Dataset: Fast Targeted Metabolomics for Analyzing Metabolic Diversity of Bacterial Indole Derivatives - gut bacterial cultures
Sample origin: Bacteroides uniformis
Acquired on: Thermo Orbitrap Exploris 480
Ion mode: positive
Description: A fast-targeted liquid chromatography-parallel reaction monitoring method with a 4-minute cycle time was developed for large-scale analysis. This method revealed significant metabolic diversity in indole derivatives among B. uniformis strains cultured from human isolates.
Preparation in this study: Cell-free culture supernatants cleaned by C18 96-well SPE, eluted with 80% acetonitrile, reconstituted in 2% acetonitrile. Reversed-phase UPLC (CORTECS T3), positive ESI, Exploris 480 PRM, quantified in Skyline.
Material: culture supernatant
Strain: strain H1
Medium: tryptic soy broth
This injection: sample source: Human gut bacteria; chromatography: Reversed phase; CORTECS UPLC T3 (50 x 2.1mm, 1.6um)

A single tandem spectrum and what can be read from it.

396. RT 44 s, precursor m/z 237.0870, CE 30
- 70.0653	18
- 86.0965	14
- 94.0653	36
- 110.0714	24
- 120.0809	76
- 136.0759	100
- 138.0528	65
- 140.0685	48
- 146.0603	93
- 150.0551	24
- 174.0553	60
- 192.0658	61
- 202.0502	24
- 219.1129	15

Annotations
396 (237.0870): The precursor loses CH3NO (formamide (or NH3 + CO)) to 192.0658. Level 3: C11H12N2O4 | [M+H]+ | Formylkynurenine or isomer | NC(CC(=O)c1ccccc1NC=O)C(=O)O
